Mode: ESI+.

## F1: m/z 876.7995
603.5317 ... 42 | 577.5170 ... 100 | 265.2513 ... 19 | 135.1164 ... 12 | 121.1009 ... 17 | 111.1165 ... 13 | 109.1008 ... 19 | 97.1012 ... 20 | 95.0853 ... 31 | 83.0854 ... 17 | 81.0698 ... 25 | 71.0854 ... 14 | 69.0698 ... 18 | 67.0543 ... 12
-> Level 3: TG 52:2 | C55H102O6 | [M+NH4]+. Only the total of carbons and double bonds is known. Retention 27.0 min. Collision energy 27.5.
Peak formulas, by exact mass: 67.0543: C5H7+; 69.0698: C5H9+; 71.0854: C5H11+; 81.0698: C6H9+; 83.0854: C6H11+; 95.0853: C7H11+; 97.1012: C7H13+; 109.1008: C8H13+; 111.1165: C8H15+; 121.1009: C9H13+; 135.1164: C10H15+; 265.2513: C18H33O+; 577.5170: C37H69O4+; 603.5317: C39H71O4+

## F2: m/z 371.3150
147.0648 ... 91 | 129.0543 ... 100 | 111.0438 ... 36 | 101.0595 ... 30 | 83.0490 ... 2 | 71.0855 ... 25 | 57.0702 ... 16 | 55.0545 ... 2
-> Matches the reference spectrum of Di(2-ethylhexyl) adipate. Formula C22H42O4, ion [M+H]+, structure CCCCC(CC)COC(=O)CCCCC(=O)OCC(CC)CCCC. (Lipids and lipid-like molecules > Fatty Acyls). Retention 27.0 min. Collision energy 27.5.
Peak formulas, by exact mass: 55.0545: C4H7+; 57.0702: C4H9+ from *CCCC; 71.0855: C5H11+; 101.0595: C5H9O2+; 111.0438: C6H7O2+; 129.0543: C6H9O3+; 147.0648: C6H11O4+

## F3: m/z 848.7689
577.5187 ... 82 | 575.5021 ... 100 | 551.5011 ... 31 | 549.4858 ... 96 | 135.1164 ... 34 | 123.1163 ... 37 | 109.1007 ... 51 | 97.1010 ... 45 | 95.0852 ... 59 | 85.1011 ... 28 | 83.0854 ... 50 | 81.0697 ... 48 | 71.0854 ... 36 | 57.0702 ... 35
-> triacylglycerol; TG 50:2; C53H98O6; [M+NH4]+. Retention 27.0 min. Collision energy 27.5.
Peak formulas, by exact mass: 57.0702: C4H9+; 71.0854: C5H11+; 81.0697: C6H9+; 83.0854: C6H11+; 85.1011: C6H13+; 95.0852: C7H11+; 97.1010: C7H13+; 109.1007: C8H13+; 123.1163: C9H15+; 135.1164: C10H15+; 549.4858: C35H65O4+; 551.5011: C35H67O4+; 575.5021: C37H67O4+; 577.5187: C37H69O4+

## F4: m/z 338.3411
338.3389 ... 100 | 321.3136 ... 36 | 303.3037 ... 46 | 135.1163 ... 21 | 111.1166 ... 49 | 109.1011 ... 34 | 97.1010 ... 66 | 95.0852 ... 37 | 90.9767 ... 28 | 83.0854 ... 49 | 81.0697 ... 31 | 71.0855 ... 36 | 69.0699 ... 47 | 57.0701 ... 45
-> C22H43NO, seen as [M+H]+: FA 22:1 amide. (fatty acid amide). Retention 27.0 min. Collision energy 27.5.
Peak formulas, by exact mass: 57.0701: C4H9+; 69.0699: C5H9+; 71.0855: C5H11+; 81.0697: C6H9+; 83.0854: C6H11+; 95.0852: C7H11+; 97.1010: C7H13+; 109.1011: C8H13+; 111.1166: C8H15+; 135.1163: C10H15+; 303.3037: C22H39+ (H2O + NH3 lost); 321.3136: C22H41O+ (NH3 lost); 338.3389: C22H44NO+ precursor

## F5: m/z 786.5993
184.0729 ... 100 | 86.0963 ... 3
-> Ion formula C44H85NO8P+; adduct and structure open. Class: Glycerophospholipids. Confidence 1.00. Retention 27.1 min. Collision energy 27.5.

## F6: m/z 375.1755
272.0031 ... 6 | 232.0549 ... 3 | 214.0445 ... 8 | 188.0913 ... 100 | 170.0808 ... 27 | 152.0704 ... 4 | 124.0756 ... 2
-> Ion formula C16H27N2O8+; adduct and structure open. Confidence 0.97. Retention 27.1 min. Collision energy 27.5.
Peak formulas, by exact mass: 152.0704: C8H10NO2+; 170.0808: C8H12NO3+; 188.0913: C8H14NO4+ (C8H13NO4 lost)

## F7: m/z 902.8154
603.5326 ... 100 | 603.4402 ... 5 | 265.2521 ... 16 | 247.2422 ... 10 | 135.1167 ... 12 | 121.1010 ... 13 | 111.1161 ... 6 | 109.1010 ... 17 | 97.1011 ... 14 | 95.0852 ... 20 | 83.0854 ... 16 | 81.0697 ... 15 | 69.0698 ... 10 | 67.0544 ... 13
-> triacylglycerol; TG 54:3; C57H104O6; [M+NH4]+. Retention 27.1 min. Collision energy 27.5.
Peak formulas, by exact mass: 67.0544: C5H7+; 69.0698: C5H9+; 81.0697: C6H9+; 83.0854: C6H11+; 95.0852: C7H11+; 97.1011: C7H13+; 109.1010: C8H13+; 111.1161: C8H15+; 121.1010: C9H13+; 135.1167: C10H15+; 247.2422: C18H31+; 265.2521: C18H33O+; 603.5326: C39H71O4+

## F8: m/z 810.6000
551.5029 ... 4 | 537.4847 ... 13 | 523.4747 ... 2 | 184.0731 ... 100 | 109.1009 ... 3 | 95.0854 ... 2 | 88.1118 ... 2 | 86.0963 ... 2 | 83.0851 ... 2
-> Likely formula C46H84NO8P ([M+H]+, ion C46H85NO8P+). Class: Glycerophospholipids. Confidence 0.95. Retention 27.1 min. Collision energy 27.5.

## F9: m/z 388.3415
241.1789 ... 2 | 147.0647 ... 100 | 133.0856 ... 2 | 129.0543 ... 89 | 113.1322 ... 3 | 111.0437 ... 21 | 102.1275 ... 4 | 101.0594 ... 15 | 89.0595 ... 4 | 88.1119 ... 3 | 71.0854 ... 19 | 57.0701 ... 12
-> Ion formula C22H46NO4+; adduct and structure open. Class: Fatty Acyls. Confidence 1.00. Retention 27.1 min. Collision energy 27.5.
Peak formulas, by exact mass: 57.0701: C4H9+; 71.0854: C5H11+; 101.0594: C5H9O2+; 111.0437: C6H7O2+; 129.0543: C6H9O3+; 147.0647: C6H11O4+

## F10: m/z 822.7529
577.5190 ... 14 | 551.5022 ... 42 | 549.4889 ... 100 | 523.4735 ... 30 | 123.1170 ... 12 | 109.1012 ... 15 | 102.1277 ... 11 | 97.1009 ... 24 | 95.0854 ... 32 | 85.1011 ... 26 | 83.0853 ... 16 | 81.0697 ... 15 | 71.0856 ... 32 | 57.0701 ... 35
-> Ion formula C51H100NO6+; adduct and structure open. Class: Glycerolipids. Confidence 1.00. Retention 27.2 min. Collision energy 27.5.
Peak formulas, by exact mass: 57.0701: C4H9+; 71.0856: C5H11+; 81.0697: C6H9+; 83.0853: C6H11+; 85.1011: C6H13+; 95.0854: C7H11+; 97.1009: C7H13+; 109.1012: C8H13+; 123.1170: C9H15+; 549.4889: C35H65O4+; 551.5022: C35H67O4+; 577.5190: C37H69O4+

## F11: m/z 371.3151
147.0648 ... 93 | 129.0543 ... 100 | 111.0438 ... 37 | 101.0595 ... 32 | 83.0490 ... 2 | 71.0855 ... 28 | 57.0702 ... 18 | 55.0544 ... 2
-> [M+H]+, C22H42O4, CCCCC(CC)COC(=O)CCCCC(=O)OCC(CC)CCCC, Di(2-ethylhexyl) adipate [level 2]. Class: Lipids and lipid-like molecules / Fatty Acyls. Retention 27.2 min. Collision energy 27.5.
Peak formulas, by exact mass: 55.0544: C4H7+; 57.0702: C4H9+ from *CCCC; 71.0855: C5H11+; 101.0595: C5H9O2+; 111.0438: C6H7O2+; 129.0543: C6H9O3+; 147.0648: C6H11O4+

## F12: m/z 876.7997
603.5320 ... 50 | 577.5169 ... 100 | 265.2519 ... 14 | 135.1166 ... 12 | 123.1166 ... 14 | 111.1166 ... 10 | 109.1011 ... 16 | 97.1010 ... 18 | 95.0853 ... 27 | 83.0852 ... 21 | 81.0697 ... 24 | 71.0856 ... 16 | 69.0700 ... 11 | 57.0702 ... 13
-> Level 3: TG 52:2 | C55H102O6 | [M+NH4]+. Retention 27.2 min. Collision energy 27.5.
Peak formulas, by exact mass: 57.0702: C4H9+; 69.0700: C5H9+; 71.0856: C5H11+; 81.0697: C6H9+; 83.0852: C6H11+; 95.0853: C7H11+; 97.1010: C7H13+; 109.1011: C8H13+; 111.1166: C8H15+; 123.1166: C9H15+; 135.1166: C10H15+; 265.2519: C18H33O+; 577.5169: C37H69O4+; 603.5320: C39H71O4+

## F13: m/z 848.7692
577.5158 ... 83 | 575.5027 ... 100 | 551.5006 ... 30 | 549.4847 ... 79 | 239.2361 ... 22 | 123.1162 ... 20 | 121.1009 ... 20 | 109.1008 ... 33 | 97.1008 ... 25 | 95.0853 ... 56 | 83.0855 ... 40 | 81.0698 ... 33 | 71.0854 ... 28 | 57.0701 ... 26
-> Level 3: TG 50:2 | C53H98O6 | [M+NH4]+. Only the total of carbons and double bonds is known. Retention 27.2 min. Collision energy 27.5.
Peak formulas, by exact mass: 57.0701: C4H9+; 71.0854: C5H11+; 81.0698: C6H9+; 83.0855: C6H11+; 95.0853: C7H11+; 97.1008: C7H13+; 109.1008: C8H13+; 121.1009: C9H13+; 123.1162: C9H15+; 239.2361: C16H31O+; 551.5006: C35H67O4+; 575.5027: C37H67O4+

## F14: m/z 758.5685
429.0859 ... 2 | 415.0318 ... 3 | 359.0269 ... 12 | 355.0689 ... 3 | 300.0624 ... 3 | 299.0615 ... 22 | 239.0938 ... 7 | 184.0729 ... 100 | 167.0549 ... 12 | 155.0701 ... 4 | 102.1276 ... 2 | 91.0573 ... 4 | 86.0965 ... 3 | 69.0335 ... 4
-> phosphatidylcholine; PC 34:2; C42H80NO8P; [M+H]+. Retention 27.2 min. Collision energy 27.5.
Peak formulas, by exact mass: 69.0335: C4H5O+; 155.0701: C8H11O3+

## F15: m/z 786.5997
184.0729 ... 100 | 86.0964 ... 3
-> Ion formula C44H85NO8P+; adduct and structure open. Class: Glycerophospholipids. Confidence 1.00. Retention 27.2 min. Collision energy 27.5.

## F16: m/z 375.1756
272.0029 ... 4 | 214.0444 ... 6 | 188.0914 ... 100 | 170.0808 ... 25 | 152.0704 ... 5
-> Ion formula C16H27N2O8+; adduct and structure open. Confidence 0.97. Retention 27.3 min. Collision energy 27.5.
Peak formulas, by exact mass: 152.0704: C8H10NO2+; 170.0808: C8H12NO3+; 188.0914: C8H14NO4+ (C8H13NO4 lost)

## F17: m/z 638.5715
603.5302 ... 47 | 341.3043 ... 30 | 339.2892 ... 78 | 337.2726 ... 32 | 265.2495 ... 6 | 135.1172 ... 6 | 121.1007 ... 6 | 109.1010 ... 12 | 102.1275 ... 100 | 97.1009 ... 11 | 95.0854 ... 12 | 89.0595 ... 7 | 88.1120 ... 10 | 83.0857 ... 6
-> Ion formula C39H76NO5+; adduct and structure open. Class: Glycerolipids. Confidence 0.99. Retention 27.3 min. Collision energy 27.5.
Peak formulas, by exact mass: 83.0857: C6H11+; 95.0854: C7H11+; 97.1009: C7H13+; 109.1010: C8H13+; 121.1007: C9H13+; 135.1172: C10H15+; 337.2726: C21H37O3+; 339.2892: C21H39O3+; 341.3043: C21H41O3+

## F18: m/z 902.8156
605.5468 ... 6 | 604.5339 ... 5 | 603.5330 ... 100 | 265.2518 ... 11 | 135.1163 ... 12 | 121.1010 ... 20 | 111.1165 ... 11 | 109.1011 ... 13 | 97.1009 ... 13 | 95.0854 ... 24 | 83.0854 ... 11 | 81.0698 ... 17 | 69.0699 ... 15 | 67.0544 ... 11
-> triacylglycerol; TG 54:3; C57H104O6; [M+NH4]+. Retention 27.3 min. Collision energy 27.5.
Peak formulas, by exact mass: 67.0544: C5H7+; 69.0699: C5H9+; 81.0698: C6H9+; 83.0854: C6H11+; 95.0854: C7H11+; 97.1009: C7H13+; 109.1011: C8H13+; 111.1165: C8H15+; 121.1010: C9H13+; 135.1163: C10H15+; 265.2518: C18H33O+; 603.5330: C39H71O4+

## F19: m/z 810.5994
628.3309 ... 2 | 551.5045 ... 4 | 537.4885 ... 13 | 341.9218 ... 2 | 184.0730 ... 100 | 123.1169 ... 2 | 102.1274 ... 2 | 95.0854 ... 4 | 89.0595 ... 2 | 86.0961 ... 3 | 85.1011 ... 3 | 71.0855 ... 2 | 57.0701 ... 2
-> Lipid: PC 38:4 (C46H84NO8P, [M+H]+). Retention 27.3 min. Collision energy 27.5.
Peak formulas, by exact mass: 95.0854: C7H11+; 537.4885: C34H65O4+

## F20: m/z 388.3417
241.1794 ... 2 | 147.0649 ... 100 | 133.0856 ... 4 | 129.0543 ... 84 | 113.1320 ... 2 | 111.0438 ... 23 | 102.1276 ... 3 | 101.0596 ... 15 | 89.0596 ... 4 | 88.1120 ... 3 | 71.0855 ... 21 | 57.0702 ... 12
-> Ion formula C22H46NO4+; adduct and structure open. Class: Fatty Acyls. Confidence 1.00. Retention 27.3 min. Collision energy 27.5.
Peak formulas, by exact mass: 57.0702: C4H9+; 71.0855: C5H11+; 101.0596: C5H9O2+; 111.0438: C6H7O2+; 129.0543: C6H9O3+; 147.0649: C6H11O4+

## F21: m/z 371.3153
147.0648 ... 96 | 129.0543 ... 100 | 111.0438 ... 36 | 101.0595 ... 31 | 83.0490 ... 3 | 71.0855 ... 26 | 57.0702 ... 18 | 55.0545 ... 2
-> Putatively Di(2-ethylhexyl) adipate (C22H42O4, [M+H]+): CCCCC(CC)COC(=O)CCCCC(=O)OCC(CC)CCCC. Class: Lipids and lipid-like molecules / Fatty Acyls. Retention 27.4 min. Collision energy 27.5.
Peak formulas, by exact mass: 55.0545: C4H7+; 57.0702: C4H9+ from *CCCC; 71.0855: C5H11+; 101.0595: C5H9O2+; 111.0438: C6H7O2+; 129.0543: C6H9O3+; 147.0648: C6H11O4+

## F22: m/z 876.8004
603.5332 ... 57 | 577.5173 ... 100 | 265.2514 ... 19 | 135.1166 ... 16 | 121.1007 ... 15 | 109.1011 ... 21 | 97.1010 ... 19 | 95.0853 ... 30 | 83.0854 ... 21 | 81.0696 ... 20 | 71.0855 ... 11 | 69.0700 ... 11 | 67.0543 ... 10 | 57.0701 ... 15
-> Lipid: TG 52:2 (C55H102O6, [M+NH4]+). Retention 27.4 min. Collision energy 27.5.
Peak formulas, by exact mass: 57.0701: C4H9+; 67.0543: C5H7+; 69.0700: C5H9+; 71.0855: C5H11+; 81.0696: C6H9+; 83.0854: C6H11+; 95.0853: C7H11+; 97.1010: C7H13+; 109.1011: C8H13+; 121.1007: C9H13+; 135.1166: C10H15+; 265.2514: C18H33O+; 577.5173: C37H69O4+; 603.5332: C39H71O4+

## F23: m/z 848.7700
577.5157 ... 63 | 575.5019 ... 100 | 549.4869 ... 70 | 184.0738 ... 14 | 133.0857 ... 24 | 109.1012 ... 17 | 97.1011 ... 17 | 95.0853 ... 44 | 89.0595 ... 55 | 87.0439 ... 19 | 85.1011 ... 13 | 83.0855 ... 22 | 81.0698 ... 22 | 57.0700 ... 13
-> [M+NH4]+ of TG 50:2, C53H98O6 (rule-based lipid annotation). Retention 27.4 min. Collision energy 27.5.
Peak formulas, by exact mass: 57.0700: C4H9+; 81.0698: C6H9+; 83.0855: C6H11+; 85.1011: C6H13+; 87.0439: C4H7O2+; 95.0853: C7H11+; 97.1011: C7H13+; 109.1012: C8H13+; 549.4869: C35H65O4+; 575.5019: C37H67O4+

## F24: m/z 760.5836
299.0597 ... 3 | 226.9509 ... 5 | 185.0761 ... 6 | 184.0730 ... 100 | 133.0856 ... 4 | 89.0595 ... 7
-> PC 34:1, C42H82NO8P, [M+H]+; phosphatidylcholine by its class-specific fragments. Sum composition; the individual chains are not resolved. Retention 27.4 min. Collision energy 27.5.

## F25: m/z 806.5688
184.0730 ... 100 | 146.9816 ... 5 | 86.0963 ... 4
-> Likely formula C46H80NO8P ([M+H]+, ion C46H81NO8P+). Class: Glycerophospholipids. Confidence 0.94. Retention 27.4 min. Collision energy 27.5.
Peak formulas, by exact mass: 86.0963: C5H12N+

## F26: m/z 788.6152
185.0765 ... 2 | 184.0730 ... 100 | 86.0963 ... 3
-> Likely formula C44H86NO8P ([M+H]+, ion C44H87NO8P+). Class: Glycerophospholipids. Confidence 0.99. Retention 27.4 min. Collision energy 27.5.

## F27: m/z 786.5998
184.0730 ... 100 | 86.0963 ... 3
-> Ion formula C44H85NO8P+; adduct and structure open. Class: Glycerophospholipids. Confidence 1.00. Retention 27.4 min. Collision energy 27.5.

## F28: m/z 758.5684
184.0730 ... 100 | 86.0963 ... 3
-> Fragments are those of a phosphatidylcholine. Mass fits PC 34:2, C42H80NO8P, as [M+H]+. Retention 27.4 min. Collision energy 27.5.

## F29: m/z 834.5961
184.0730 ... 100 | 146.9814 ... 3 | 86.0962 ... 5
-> Lipid PC 40:6 (C48H84NO8P, [M+H]+); chains and positions are not fixed. Confidence 0.97. Retention 27.4 min. Collision energy 27.5.
Peak formulas, by exact mass: 86.0962: C5H12N+

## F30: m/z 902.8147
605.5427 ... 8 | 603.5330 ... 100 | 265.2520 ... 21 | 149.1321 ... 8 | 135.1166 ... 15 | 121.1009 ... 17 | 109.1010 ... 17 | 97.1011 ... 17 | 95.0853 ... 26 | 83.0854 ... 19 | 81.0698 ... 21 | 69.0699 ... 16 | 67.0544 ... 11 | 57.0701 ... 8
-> [M+NH4]+ of TG 54:3, C57H104O6 (rule-based lipid annotation). Retention 27.5 min. Collision energy 27.5.
Peak formulas, by exact mass: 57.0701: C4H9+; 67.0544: C5H7+; 69.0699: C5H9+; 81.0698: C6H9+; 83.0854: C6H11+; 95.0853: C7H11+; 97.1011: C7H13+; 109.1010: C8H13+; 121.1009: C9H13+; 135.1166: C10H15+; 149.1321: C11H17+; 265.2520: C18H33O+; 603.5330: C39H71O4+

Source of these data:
MS platform: Thermo Q Exactive Orbitrap
Sample: method: positive mode; run type: pooled QC; sample source: Heart; treatment: Control Diet; genotype: CHCHD10 S55L Het
Dataset: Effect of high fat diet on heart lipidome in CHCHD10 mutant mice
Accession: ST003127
